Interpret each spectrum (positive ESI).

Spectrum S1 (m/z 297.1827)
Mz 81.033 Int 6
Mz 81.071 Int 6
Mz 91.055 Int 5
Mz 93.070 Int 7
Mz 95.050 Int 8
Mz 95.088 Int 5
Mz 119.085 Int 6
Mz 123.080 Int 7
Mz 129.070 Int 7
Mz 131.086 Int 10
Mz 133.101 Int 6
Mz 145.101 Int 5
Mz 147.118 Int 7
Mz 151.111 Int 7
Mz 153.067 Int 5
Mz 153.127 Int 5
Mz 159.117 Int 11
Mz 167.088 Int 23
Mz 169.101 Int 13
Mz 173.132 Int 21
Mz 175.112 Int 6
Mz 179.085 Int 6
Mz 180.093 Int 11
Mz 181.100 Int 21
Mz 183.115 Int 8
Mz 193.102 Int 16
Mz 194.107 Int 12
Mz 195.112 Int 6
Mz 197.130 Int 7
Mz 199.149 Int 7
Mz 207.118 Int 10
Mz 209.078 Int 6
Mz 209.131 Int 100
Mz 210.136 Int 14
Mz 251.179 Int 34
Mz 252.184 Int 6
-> Composition C20H25O2+; not identified further. Observed at 270 s.
Peak formulas, by exact mass: 81.033 C5H5O+; 81.071 C6H9+; 91.055 C7H7+; 93.070 C7H9+; 95.050 C6H7O+; 119.085 C9H11+ (loss of C11H14O2); 123.080 C8H11O+ (loss of C12H14O); 129.070 C10H9+ (loss of C10H16O2); 131.086 C10H11+ (loss of C10H14O2); 133.101 C10H13+ (loss of C10H12O2); 145.101 C11H13+ (loss of C9H12O2); 151.111 C10H15O+ (loss of C10H10O); 153.127 C10H17O+ (loss of C10H8O); 159.117 C12H15+ (loss of C8H10O2); 169.101 C13H13+ (loss of C7H12O2); 173.132 C13H17+ (loss of C7H8O2); 175.112 C12H15O+ (loss of C8H10O); 179.085 C14H11+ (loss of C6H14O2); 181.100 C14H13+ (loss of C6H12O2); 183.115 C14H15+ (loss of C6H10O2); 193.102 C15H13+ (loss of C5H12O2); 197.130 C15H17+ (loss of C5H8O2); 199.149 C15H19+ (loss of C5H6O2); 207.118 C16H15+ (loss of C4H10O2); 209.131 C16H17+ (loss of C4H8O2); 251.179 C19H23+ (loss of CH2O2)

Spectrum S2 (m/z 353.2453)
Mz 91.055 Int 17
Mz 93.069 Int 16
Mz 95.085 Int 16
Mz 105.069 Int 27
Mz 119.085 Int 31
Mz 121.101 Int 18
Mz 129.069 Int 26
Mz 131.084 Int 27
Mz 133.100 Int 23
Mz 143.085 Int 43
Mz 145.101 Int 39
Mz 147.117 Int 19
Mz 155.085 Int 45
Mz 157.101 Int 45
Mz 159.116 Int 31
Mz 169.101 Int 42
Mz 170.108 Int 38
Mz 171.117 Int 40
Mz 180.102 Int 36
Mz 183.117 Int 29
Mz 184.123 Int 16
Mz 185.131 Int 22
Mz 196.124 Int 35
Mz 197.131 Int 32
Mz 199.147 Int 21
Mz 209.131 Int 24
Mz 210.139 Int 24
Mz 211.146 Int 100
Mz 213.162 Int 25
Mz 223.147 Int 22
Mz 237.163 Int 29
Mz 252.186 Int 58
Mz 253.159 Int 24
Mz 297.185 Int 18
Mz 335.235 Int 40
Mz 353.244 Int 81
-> Ion formula probably C24H33O2+. Observed at 273 s.
Peak formulas, by exact mass: 91.055 C7H7+; 93.069 C7H9+; 95.085 C7H11+; 105.069 C8H9+; 119.085 C9H11+; 121.101 C9H13+; 129.069 C10H9+; 131.084 C10H11+; 133.100 C10H13+; 143.085 C11H11+; 145.101 C11H13+; 147.117 C11H15+; 155.085 C12H11+ (loss of C12H22O2); 157.101 C12H13+ (loss of C12H20O2); 159.116 C12H15+ (loss of C12H18O2); 169.101 C13H13+ (loss of C11H20O2); 171.117 C13H15+ (loss of C11H18O2); 183.117 C14H15+ (loss of C10H18O2); 185.131 C14H17+ (loss of C10H16O2); 197.131 C15H17+ (loss of C9H16O2); 199.147 C15H19+ (loss of C9H14O2); 209.131 C16H17+ (loss of C8H16O2); 211.146 C16H19+ (loss of C8H14O2); 213.162 C16H21+ (loss of C8H12O2); 223.147 C17H19+ (loss of C7H14O2); 237.163 C18H21+ (loss of C6H12O2); 253.159 C18H21O+ (loss of C6H12O); 297.185 C20H25O2+ (loss of C4H8); 335.235 C24H31O+ (loss of H2O); 353.244 C24H33O2+ precursor

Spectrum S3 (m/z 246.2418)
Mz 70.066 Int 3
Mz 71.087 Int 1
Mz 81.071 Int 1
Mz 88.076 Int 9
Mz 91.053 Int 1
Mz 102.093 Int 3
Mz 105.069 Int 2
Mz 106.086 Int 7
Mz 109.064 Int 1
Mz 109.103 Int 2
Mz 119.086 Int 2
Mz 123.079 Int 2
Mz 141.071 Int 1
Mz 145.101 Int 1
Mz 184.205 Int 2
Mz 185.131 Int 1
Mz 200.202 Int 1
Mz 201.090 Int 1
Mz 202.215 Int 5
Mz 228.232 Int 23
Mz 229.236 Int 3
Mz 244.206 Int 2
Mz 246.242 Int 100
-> Composition C14H32NO2+; not identified further. Observed at 279 s.
Peak formulas, by exact mass: 71.087 C5H11+ (loss of C9H21NO2); 81.071 C6H9+ (loss of C8H23NO2); 184.205 C12H26N+ (loss of C2H6O2); 200.202 C12H26NO+ (loss of C2H6O); 202.215 C12H28NO+ (loss of C2H4O); 228.232 C14H30NO+ (loss of H2O); 246.242 C14H32NO2+ precursor

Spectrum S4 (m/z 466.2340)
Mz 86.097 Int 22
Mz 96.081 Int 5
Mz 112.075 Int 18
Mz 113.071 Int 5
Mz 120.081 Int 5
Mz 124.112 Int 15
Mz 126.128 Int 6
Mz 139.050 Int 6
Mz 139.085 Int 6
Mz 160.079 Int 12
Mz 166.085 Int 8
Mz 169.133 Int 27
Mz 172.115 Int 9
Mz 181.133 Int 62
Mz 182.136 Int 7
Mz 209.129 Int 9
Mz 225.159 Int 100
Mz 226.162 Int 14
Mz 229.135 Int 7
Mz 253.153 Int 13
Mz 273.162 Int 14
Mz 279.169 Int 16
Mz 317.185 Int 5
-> Ion C23H36N3O5S+, likely [M+H]+ of C23H35N3O5S; structure open. Observed at 284 s.
Peak formulas, by exact mass: 86.097 C5H12N+; 96.081 C6H10N+; 112.075 C6H10NO+; 113.071 C5H9N2O+; 120.081 C8H10N+; 124.112 C8H14N+; 126.128 C8H16N+; 139.050 C6H7N2O2+; 139.085 C7H11N2O+; 160.079 C7H14NOS+; 166.085 C9H12NO2+; 169.133 C9H17N2O+; 172.115 C9H18NS+; 181.133 C10H17N2O+; 209.129 C11H17N2O2+; 225.159 C12H21N2O2+; 253.153 C13H21N2O3+; 279.169 C15H23N2O3+ (loss of C8H13NO2S)

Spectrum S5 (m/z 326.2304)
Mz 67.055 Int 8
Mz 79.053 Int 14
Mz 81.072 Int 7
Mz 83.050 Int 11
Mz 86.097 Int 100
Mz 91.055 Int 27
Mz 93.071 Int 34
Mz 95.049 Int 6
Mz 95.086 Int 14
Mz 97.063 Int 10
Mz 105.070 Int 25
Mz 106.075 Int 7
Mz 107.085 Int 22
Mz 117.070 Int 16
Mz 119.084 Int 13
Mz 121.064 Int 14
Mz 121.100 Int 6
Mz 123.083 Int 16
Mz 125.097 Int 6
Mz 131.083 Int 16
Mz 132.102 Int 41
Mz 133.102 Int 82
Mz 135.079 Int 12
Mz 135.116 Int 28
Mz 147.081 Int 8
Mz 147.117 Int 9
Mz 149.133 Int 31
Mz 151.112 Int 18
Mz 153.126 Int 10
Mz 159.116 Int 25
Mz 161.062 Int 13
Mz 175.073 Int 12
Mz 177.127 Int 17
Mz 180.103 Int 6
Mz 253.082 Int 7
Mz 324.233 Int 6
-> Composition C18H32NO4+; not identified further. Likely class: Carboxylic acids and derivatives. Observed at 294 s.
Peak formulas, by exact mass: 67.055 C5H7+; 79.053 C6H7+; 83.050 C5H7O+; 86.097 C5H12N+; 91.055 C7H7+; 93.071 C7H9+; 95.049 C6H7O+; 95.086 C7H11+; 97.063 C6H9O+; 105.070 C8H9+; 107.085 C8H11+; 117.070 C9H9+; 119.084 C9H11+; 121.064 C8H9O+; 121.100 C9H13+; 125.097 C8H13O+; 131.083 C10H11+ (loss of C8H21NO4); 132.102 C6H14NO2+ (loss of C12H18O2); 133.102 C10H13+ (loss of C8H19NO4); 135.079 C9H11O+ (loss of C9H21NO3); 135.116 C10H15+ (loss of C8H17NO4); 147.081 C10H11O+ (loss of C8H21NO3); 147.117 C11H15+ (loss of C7H17NO4); 149.133 C11H17+ (loss of C7H15NO4); 151.112 C10H15O+ (loss of C8H17NO3); 153.126 C10H17O+ (loss of C8H15NO3); 159.116 C12H15+ (loss of C6H17NO4); 175.073 C11H11O2+ (loss of C7H21NO2); 177.127 C12H17O+ (loss of C6H15NO3); 180.103 C10H14NO2+ (loss of C8H18O2)
Possible structures for C18H31NO4 [M+H]+ (probability): N-<9,10-dihydrojasmonoyl>-(S)-isoleucine, CCCCCC1C(=O)CCC1CC(=O)NC(C(=O)O)C(C)CC: 0.21; none of these: 0.79

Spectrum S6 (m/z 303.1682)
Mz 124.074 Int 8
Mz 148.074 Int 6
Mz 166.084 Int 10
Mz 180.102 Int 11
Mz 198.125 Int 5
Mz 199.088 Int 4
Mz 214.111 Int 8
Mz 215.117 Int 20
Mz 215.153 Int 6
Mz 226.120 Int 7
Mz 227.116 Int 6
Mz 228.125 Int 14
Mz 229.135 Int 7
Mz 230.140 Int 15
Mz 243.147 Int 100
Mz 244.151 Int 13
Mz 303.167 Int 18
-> Composition C17H23N2O3+; not identified further. Likely class: Tetrapyrroles and derivatives. Observed at 298 s.
Peak formulas, by exact mass: 124.074 C7H10NO+ (loss of C10H13NO2); 148.074 C9H10NO+ (loss of C8H13NO2); 166.084 C9H12NO2+ (loss of C8H11NO); 180.102 C10H14NO2+ (loss of C7H9NO); 198.125 C14H16N+ (loss of C3H7NO3); 199.088 C12H11N2O+ (loss of C5H12O2); 215.117 C13H15N2O+ (loss of C4H8O2); 215.153 C14H19N2+ (loss of C3H4O3); 226.120 C15H16NO+ (loss of C2H7NO2); 227.116 C14H15N2O+ (loss of C3H8O2); 229.135 C14H17N2O+ (loss of C3H6O2); 243.147 C15H19N2O+ (loss of C2H4O2); 303.167 C17H23N2O3+ precursor

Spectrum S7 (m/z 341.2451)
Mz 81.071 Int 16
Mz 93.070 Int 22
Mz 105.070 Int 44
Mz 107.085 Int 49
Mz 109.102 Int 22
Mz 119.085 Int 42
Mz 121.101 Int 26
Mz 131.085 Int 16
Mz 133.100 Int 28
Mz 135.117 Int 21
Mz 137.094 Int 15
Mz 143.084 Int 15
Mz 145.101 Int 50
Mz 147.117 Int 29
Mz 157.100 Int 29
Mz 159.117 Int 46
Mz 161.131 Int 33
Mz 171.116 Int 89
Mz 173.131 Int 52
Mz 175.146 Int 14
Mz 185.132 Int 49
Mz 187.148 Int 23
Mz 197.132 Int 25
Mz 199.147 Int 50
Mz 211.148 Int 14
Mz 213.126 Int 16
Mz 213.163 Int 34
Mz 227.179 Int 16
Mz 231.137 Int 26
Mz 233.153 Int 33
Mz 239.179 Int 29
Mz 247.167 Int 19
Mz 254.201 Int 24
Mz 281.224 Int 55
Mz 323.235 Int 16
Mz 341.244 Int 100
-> Composition C23H33O2+; not identified further. Likely class: Steroids and steroid derivatives. Observed at 299 s.
Peak formulas, by exact mass: 81.071 C6H9+; 93.070 C7H9+; 105.070 C8H9+; 107.085 C8H11+; 109.102 C8H13+; 119.085 C9H11+; 121.101 C9H13+; 131.085 C10H11+; 133.100 C10H13+; 135.117 C10H15+; 137.094 C9H13O+; 143.084 C11H11+ (loss of C12H22O2); 145.101 C11H13+ (loss of C12H20O2); 147.117 C11H15+ (loss of C12H18O2); 157.100 C12H13+ (loss of C11H20O2); 159.117 C12H15+ (loss of C11H18O2); 161.131 C12H17+ (loss of C11H16O2); 171.116 C13H15+ (loss of C10H18O2); 173.131 C13H17+ (loss of C10H16O2); 175.146 C13H19+ (loss of C10H14O2); 185.132 C14H17+ (loss of C9H16O2); 187.148 C14H19+ (loss of C9H14O2); 197.132 C15H17+ (loss of C8H16O2); 199.147 C15H19+ (loss of C8H14O2); 211.148 C16H19+ (loss of C7H14O2); 213.126 C15H17O+ (loss of C8H16O); 213.163 C16H21+ (loss of C7H12O2); 227.179 C17H23+ (loss of C6H10O2); 231.137 C15H19O2+ (loss of C8H14); 233.153 C15H21O2+ (loss of C8H12); 239.179 C18H23+ (loss of C5H10O2); 247.167 C16H23O2+ (loss of C7H10); 281.224 C21H29+ (loss of C2H4O2); 323.235 C23H31O+ (loss of H2O); 341.244 C23H33O2+ precursor

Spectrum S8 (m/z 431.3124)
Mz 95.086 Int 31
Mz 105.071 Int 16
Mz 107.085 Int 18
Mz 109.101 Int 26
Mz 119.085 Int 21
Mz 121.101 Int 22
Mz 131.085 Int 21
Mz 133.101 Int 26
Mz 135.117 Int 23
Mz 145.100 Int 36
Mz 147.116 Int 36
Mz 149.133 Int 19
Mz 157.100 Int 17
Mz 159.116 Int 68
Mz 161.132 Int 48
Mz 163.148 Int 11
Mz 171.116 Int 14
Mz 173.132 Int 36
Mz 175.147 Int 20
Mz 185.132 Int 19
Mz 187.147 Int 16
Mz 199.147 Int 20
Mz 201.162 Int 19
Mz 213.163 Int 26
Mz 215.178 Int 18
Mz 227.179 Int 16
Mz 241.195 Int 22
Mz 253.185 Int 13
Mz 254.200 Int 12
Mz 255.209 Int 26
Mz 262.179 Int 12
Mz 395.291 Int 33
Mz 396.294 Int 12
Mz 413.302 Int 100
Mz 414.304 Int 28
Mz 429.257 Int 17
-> Composition C27H43O4+; not identified further. Likely class: Steroids and steroid derivatives. Observed at 302 s.
Peak formulas, by exact mass: 95.086 C7H11+; 105.071 C8H9+; 107.085 C8H11+; 109.101 C8H13+; 119.085 C9H11+; 121.101 C9H13+; 131.085 C10H11+; 133.101 C10H13+; 135.117 C10H15+; 145.100 C11H13+; 147.116 C11H15+; 149.133 C11H17+; 157.100 C12H13+; 159.116 C12H15+; 161.132 C12H17+; 163.148 C12H19+; 171.116 C13H15+; 173.132 C13H17+; 175.147 C13H19+; 185.132 C14H17+; 187.147 C14H19+; 199.147 C15H19+; 201.162 C15H21+; 213.163 C16H21+; 215.178 C16H23+; 227.179 C17H23+; 241.195 C18H25+ (loss of C9H18O4); 255.209 C19H27+ (loss of C8H16O4); 395.291 C27H39O2+ (loss of 2 H2O); 413.302 C27H41O3+ (loss of H2O)

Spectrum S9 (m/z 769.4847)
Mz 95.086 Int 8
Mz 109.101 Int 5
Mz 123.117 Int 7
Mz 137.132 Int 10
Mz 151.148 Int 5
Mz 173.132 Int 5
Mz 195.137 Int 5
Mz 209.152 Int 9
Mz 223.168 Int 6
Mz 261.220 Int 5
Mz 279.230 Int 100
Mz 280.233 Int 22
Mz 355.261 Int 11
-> No confident match or formula. Observed at 307 s.

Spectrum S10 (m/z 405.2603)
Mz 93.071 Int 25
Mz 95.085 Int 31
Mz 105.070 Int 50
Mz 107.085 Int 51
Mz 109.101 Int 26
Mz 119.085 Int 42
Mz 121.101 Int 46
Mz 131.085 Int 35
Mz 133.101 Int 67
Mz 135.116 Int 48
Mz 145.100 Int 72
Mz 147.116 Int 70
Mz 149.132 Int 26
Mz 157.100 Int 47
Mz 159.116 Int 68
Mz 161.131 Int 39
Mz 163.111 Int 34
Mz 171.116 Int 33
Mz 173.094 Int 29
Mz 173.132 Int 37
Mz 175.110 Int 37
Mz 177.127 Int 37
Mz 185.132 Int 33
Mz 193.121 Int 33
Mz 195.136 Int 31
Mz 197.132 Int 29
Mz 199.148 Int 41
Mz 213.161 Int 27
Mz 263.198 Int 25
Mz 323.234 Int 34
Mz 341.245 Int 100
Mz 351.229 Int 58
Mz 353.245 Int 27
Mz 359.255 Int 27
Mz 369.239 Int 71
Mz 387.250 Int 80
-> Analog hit: 1beta,3alpha,7alpha-Trihydroxy-5beta-cholan-24-oic Acid | CC(CCC(=O)O)C1CCC2C3C(O)CC4CC(O)CC(O)C4(C)C3CCC12C | [M+H-2H2O]+ | delta +31.9898 | +O2. That gives C24H37O5+. Suggests two more oxygens. The scaffold is a hypothesis. Observed at 312 s.
Peak formulas, by exact mass: 95.085 C7H11+; 105.070 C8H9+; 107.085 C8H11+; 109.101 C8H13+; 119.085 C9H11+; 121.101 C9H13+; 131.085 C10H11+; 133.101 C10H13+; 135.116 C10H15+; 145.100 C11H13+; 147.116 C11H15+; 149.132 C11H17+; 157.100 C12H13+; 159.116 C12H15+; 161.131 C12H17+; 163.111 C11H15O+; 171.116 C13H15+; 173.132 C13H17+; 175.110 C12H15O+; 177.127 C12H17O+; 185.132 C14H17+; 193.121 C12H17O2+; 195.136 C12H19O2+; 197.132 C15H17+; 199.148 C15H19+; 213.161 C16H21+ (loss of C8H16O5); 351.229 C24H31O2+ (loss of 3 H2O); 369.239 C24H33O3+ (loss of 2 H2O); 387.250 C24H35O4+ (loss of H2O)

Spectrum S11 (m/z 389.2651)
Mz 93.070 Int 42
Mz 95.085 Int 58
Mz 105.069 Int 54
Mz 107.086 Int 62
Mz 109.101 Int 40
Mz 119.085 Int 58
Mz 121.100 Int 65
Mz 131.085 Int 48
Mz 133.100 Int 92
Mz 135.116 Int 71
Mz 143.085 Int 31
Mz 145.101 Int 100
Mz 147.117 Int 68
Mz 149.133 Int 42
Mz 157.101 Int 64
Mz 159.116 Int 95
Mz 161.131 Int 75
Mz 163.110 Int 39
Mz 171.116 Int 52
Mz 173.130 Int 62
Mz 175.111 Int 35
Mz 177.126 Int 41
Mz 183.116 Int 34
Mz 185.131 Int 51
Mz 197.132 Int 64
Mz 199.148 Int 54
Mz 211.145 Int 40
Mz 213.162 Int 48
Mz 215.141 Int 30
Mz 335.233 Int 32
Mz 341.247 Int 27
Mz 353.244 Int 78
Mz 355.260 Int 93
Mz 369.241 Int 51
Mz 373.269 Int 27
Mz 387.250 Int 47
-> Composition C24H37O4+; not identified further. Likely class: Steroids and steroid derivatives. Observed at 313 s.
Peak formulas, by exact mass: 93.070 C7H9+; 95.085 C7H11+; 105.069 C8H9+; 107.086 C8H11+; 109.101 C8H13+; 119.085 C9H11+; 121.100 C9H13+; 131.085 C10H11+; 133.100 C10H13+; 135.116 C10H15+; 143.085 C11H11+; 145.101 C11H13+; 147.117 C11H15+; 149.133 C11H17+; 157.101 C12H13+; 159.116 C12H15+; 161.131 C12H17+; 163.110 C11H15O+; 171.116 C13H15+; 173.130 C13H17+; 175.111 C12H15O+; 177.126 C12H17O+; 183.116 C14H15+; 185.131 C14H17+; 197.132 C15H17+ (loss of C9H20O4); 199.148 C15H19+ (loss of C9H18O4); 211.145 C16H19+ (loss of C8H18O4); 213.162 C16H21+ (loss of C8H16O4); 215.141 C15H19O+ (loss of C9H18O3); 335.233 C24H31O+ (loss of 3 H2O); 341.247 C23H33O2+ (loss of CH4O2); 353.244 C24H33O2+ (loss of 2 H2O)

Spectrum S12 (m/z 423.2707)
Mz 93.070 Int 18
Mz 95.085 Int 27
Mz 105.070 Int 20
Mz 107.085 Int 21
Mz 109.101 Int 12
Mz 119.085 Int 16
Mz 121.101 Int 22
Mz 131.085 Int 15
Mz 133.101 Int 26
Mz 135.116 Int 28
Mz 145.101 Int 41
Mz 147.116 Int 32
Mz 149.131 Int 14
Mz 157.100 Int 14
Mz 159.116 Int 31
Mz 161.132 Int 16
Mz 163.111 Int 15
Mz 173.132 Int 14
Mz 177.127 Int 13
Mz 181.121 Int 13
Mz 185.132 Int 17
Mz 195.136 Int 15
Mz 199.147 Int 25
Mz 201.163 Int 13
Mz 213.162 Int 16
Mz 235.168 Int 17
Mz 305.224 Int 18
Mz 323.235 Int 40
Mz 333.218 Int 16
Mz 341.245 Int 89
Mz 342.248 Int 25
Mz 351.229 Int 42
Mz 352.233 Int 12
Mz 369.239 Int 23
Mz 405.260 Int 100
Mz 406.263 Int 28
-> Level 3: related to the [M+H]+ ion of 12-Ketolithocholic acid, CC(CCC(=O)O)C1CCC2C3CCC4CC(O)CCC4(C)C3CC(=O)C12C, with +O2 (+31.9898 Da). Likely C24H38O6, observed as [M+H]+. The scaffold is a hypothesis. Observed at 313 s.
Peak formulas, by exact mass: 93.070 C7H9+; 95.085 C7H11+; 105.070 C8H9+; 107.085 C8H11+; 109.101 C8H13+; 119.085 C9H11+; 121.101 C9H13+; 131.085 C10H11+; 133.101 C10H13+; 135.116 C10H15+; 145.101 C11H13+; 147.116 C11H15+; 149.131 C11H17+; 157.100 C12H13+; 159.116 C12H15+; 161.132 C12H17+; 173.132 C13H17+; 181.121 C11H17O2+; 185.132 C14H17+; 195.136 C12H19O2+; 199.147 C15H19+; 201.163 C15H21+; 213.162 C16H21+; 341.245 C23H33O2+ (loss of CH6O4); 351.229 C24H31O2+ (loss of H8O4); 369.239 C24H33O3+ (loss of 3 H2O); 405.260 C24H37O5+ (loss of H2O)

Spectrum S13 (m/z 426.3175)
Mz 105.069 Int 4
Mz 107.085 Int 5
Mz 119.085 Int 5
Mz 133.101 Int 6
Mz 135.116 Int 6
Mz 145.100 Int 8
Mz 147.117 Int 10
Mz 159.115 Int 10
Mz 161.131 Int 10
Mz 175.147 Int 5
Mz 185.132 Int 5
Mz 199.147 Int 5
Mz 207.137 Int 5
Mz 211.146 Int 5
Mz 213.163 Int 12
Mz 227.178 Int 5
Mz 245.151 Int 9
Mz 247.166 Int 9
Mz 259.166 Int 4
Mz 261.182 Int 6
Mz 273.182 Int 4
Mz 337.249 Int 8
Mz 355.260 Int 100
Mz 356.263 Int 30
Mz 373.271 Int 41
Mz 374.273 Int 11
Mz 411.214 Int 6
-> [M+NH4]+ of C24H40O5. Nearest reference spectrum cholic acid, C12(C)C(O)CC3C(C(O)CC4CC(O)CCC43C)C1CCC2C(C)CCC(=O)O; the fit is partial, so an isomer is as likely. Compound class: Steroids and steroid derivatives. Observed at 318 s.
Peak formulas, by exact mass: 105.069 C8H9+; 107.085 C8H11+; 119.085 C9H11+; 133.101 C10H13+; 135.116 C10H15+; 145.100 C11H13+; 147.117 C11H15+; 159.115 C12H15+; 161.131 C12H17+; 185.132 C14H17+; 199.147 C15H19+; 213.163 C16H21+; 227.178 C17H23+ (loss of C7H21NO5); 337.249 C24H33O+ (loss of H11NO4); 355.260 C24H35O2+ (loss of H9NO3); 373.271 C24H37O3+ (loss of 2 H2O + NH3)

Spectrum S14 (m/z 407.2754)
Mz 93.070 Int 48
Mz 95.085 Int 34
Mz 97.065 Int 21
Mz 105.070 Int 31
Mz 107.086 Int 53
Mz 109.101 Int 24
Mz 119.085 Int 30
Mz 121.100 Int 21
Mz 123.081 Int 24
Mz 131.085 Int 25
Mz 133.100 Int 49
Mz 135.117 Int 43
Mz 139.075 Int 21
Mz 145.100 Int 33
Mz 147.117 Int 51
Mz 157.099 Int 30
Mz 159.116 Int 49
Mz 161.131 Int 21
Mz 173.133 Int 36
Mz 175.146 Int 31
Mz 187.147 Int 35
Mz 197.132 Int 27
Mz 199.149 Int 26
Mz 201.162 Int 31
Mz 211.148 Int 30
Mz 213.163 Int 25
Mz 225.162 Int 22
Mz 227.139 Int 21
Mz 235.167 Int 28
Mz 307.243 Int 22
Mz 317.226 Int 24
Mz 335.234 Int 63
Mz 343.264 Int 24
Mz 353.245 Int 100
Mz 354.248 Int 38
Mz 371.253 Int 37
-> Ion formula probably C24H39O5+. Likely class: Steroids and steroid derivatives. Observed at 320 s.
Peak formulas, by exact mass: 93.070 C7H9+; 95.085 C7H11+; 97.065 C6H9O+; 105.070 C8H9+; 107.086 C8H11+; 109.101 C8H13+; 119.085 C9H11+; 121.100 C9H13+; 123.081 C8H11O+; 131.085 C10H11+; 133.100 C10H13+; 135.117 C10H15+; 139.075 C8H11O2+; 145.100 C11H13+; 147.117 C11H15+; 157.099 C12H13+; 159.116 C12H15+; 161.131 C12H17+; 173.133 C13H17+; 175.146 C13H19+; 187.147 C14H19+; 197.132 C15H17+; 199.149 C15H19+; 201.162 C15H21+; 211.148 C16H19+ (loss of C8H20O5); 213.163 C16H21+ (loss of C8H18O5); 235.167 C15H23O2+ (loss of C9H16O3); 307.243 C23H31+ (loss of CH8O5); 317.226 C24H29+ (loss of H10O5); 335.234 C24H31O+ (loss of H8O4); 343.264 C23H35O2+ (loss of CH2O2 + H2O); 353.245 C24H33O2+ (loss of 3 H2O); 371.253 C24H35O3+ (loss of 2 H2O)

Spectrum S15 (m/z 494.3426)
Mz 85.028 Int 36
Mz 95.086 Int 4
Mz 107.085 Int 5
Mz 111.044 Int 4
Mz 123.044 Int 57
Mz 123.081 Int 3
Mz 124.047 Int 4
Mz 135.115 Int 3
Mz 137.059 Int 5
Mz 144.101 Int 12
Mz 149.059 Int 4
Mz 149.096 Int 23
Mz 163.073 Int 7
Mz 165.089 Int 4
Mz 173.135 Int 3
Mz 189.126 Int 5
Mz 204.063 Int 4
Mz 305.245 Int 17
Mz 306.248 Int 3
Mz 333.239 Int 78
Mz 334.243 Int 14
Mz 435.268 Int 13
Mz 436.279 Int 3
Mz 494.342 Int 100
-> Fragments are those of a acylcarnitine. Mass fits CAR 21:4;O2, C28H47NO6, as [M+H]+. Observed at 331 s.
Peak formulas, by exact mass: 85.028 C4H5O2+; 95.086 C7H11+; 107.085 C8H11+; 111.044 C6H7O2+; 123.044 C7H7O2+; 123.081 C8H11O+; 135.115 C10H15+; 137.059 C8H9O2+; 144.101 C7H14NO2+; 149.059 C9H9O2+; 149.096 C10H13O+; 163.073 C10H11O2+; 165.089 C10H13O2+; 189.126 C13H17O+; 204.063 C11H10NO3+; 305.245 C20H33O2+ (loss of C8H15NO4); 333.239 C21H33O3+ (loss of C7H15NO3); 435.268 C25H39O6+ (loss of C3H9N); 494.342 C28H48NO6+ precursor

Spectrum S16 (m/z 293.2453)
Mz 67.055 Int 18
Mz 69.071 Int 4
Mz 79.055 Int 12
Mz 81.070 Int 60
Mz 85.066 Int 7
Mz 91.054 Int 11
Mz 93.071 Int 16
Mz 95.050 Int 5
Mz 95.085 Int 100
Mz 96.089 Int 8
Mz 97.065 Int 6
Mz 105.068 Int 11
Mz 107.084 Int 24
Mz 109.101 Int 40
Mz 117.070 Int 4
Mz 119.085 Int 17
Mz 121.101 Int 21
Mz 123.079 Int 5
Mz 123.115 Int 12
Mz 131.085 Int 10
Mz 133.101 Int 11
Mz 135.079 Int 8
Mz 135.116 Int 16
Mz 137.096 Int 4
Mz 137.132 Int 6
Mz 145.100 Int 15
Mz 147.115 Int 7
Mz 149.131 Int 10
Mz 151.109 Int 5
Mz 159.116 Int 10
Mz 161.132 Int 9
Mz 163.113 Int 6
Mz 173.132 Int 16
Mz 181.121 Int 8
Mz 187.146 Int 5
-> Composition C19H33O2+; not identified further. Likely class: Fatty Acyls. Observed at 345 s.
Peak formulas, by exact mass: 67.055 C5H7+; 69.071 C5H9+; 79.055 C6H7+; 81.070 C6H9+; 85.066 C5H9O+; 91.054 C7H7+; 93.071 C7H9+; 95.050 C6H7O+ (loss of C13H26O); 95.085 C7H11+ (loss of C12H22O2); 97.065 C6H9O+ (loss of C13H24O); 105.068 C8H9+ (loss of C11H24O2); 107.084 C8H11+ (loss of C11H22O2); 109.101 C8H13+ (loss of C11H20O2); 117.070 C9H9+ (loss of C10H24O2); 119.085 C9H11+ (loss of C10H22O2); 121.101 C9H13+ (loss of C10H20O2); 123.079 C8H11O+ (loss of C11H22O); 123.115 C9H15+ (loss of C10H18O2); 131.085 C10H11+ (loss of C9H22O2); 133.101 C10H13+ (loss of C9H20O2); 135.079 C9H11O+ (loss of C10H22O); 135.116 C10H15+ (loss of C9H18O2); 137.096 C9H13O+ (loss of C10H20O); 137.132 C10H17+ (loss of C9H16O2); 145.100 C11H13+ (loss of C8H20O2); 147.115 C11H15+ (loss of C8H18O2); 149.131 C11H17+ (loss of C8H16O2); 159.116 C12H15+ (loss of C7H18O2); 161.132 C12H17+ (loss of C7H16O2); 163.113 C11H15O+ (loss of C8H18O); 181.121 C11H17O2+ (loss of C8H16)

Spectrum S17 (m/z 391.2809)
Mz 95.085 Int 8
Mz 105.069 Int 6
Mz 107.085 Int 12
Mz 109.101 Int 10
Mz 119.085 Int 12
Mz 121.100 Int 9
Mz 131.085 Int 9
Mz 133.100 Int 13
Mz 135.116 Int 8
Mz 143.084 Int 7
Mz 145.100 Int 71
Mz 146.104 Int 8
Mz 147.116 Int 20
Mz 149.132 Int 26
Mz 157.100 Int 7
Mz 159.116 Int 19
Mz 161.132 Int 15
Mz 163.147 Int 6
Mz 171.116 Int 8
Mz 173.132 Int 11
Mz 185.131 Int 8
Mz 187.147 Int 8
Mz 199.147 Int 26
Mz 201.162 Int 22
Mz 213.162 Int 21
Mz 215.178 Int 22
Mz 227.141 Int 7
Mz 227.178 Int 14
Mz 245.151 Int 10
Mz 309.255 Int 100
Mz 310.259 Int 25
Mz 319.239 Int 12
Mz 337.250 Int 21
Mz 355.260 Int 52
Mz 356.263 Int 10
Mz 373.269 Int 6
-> Level 2: 12-Ketolithocholic acid | C24H38O4 | [M+H]+ | CC(CCC(=O)O)C1CCC2C3CCC4CC(O)CCC4(C)C3CC(=O)C12C. (Steroids and steroid derivatives). Observed at 346 s.
Peak formulas, by exact mass: 95.085 C7H11+; 105.069 C8H9+; 107.085 C8H11+; 109.101 C8H13+; 119.085 C9H11+; 121.100 C9H13+; 131.085 C10H11+; 133.100 C10H13+; 135.116 C10H15+; 145.100 C11H13+; 147.116 C11H15+; 149.132 C11H17+; 157.100 C12H13+; 159.116 C12H15+; 161.132 C12H17+; 163.147 C12H19+; 171.116 C13H15+; 173.132 C13H17+; 185.131 C14H17+; 187.147 C14H19+; 199.147 C15H19+ (loss of C9H20O4); 201.162 C15H21+ (loss of C9H18O4); 213.162 C16H21+ (loss of C8H18O4); 215.178 C16H23+ (loss of C8H16O4); 227.178 C17H23+ (loss of C7H16O4); 245.151 C16H21O2+ (loss of C8H18O2); 309.255 C23H33+ (loss of CH6O4); 319.239 C24H31+ (loss of H8O4); 337.250 C24H33O+ (loss of 3 H2O); 355.260 C24H35O2+ (loss of 2 H2O); 373.269 C24H37O3+ (loss of H2O)

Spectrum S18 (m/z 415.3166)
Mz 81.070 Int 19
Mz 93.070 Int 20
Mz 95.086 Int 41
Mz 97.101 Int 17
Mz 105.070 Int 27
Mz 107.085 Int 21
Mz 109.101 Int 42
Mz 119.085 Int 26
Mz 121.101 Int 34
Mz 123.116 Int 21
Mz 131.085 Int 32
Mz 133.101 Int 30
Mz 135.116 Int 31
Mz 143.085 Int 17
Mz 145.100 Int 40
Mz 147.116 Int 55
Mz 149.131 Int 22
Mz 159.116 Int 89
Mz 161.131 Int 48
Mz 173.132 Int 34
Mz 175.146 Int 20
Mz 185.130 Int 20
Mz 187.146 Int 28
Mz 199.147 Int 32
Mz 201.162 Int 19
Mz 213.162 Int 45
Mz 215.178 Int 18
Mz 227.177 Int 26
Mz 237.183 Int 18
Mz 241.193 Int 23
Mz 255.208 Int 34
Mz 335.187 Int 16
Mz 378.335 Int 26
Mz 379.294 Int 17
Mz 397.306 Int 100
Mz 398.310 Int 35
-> Composition C27H43O3+; not identified further. Likely class: Steroids and steroid derivatives. Observed at 349 s.
Peak formulas, by exact mass: 81.070 C6H9+; 93.070 C7H9+; 95.086 C7H11+; 97.101 C7H13+; 105.070 C8H9+; 107.085 C8H11+; 109.101 C8H13+; 119.085 C9H11+; 121.101 C9H13+; 123.116 C9H15+; 131.085 C10H11+; 133.101 C10H13+; 135.116 C10H15+; 143.085 C11H11+; 145.100 C11H13+; 147.116 C11H15+; 149.131 C11H17+; 159.116 C12H15+; 161.131 C12H17+; 173.132 C13H17+; 175.146 C13H19+; 185.130 C14H17+; 187.146 C14H19+; 199.147 C15H19+; 201.162 C15H21+; 213.162 C16H21+; 215.178 C16H23+; 227.177 C17H23+ (loss of C10H20O3); 237.183 C15H25O2+ (loss of C12H18O); 241.193 C18H25+ (loss of C9H18O3); 255.208 C19H27+ (loss of C8H16O3); 397.306 C27H41O2+ (loss of H2O)

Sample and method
Organism or sample type: Mus musculus
Acquired on: maXis
Study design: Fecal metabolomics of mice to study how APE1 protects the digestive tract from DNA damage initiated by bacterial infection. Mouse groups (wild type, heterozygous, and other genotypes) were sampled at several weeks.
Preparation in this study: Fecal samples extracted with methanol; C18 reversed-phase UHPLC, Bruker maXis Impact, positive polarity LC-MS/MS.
Material: feces
Extract: methanol
Method: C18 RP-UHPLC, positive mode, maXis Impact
Dataset: SEED Mouse Fecal
Tags: mouse, fecal, SEED
MassIVE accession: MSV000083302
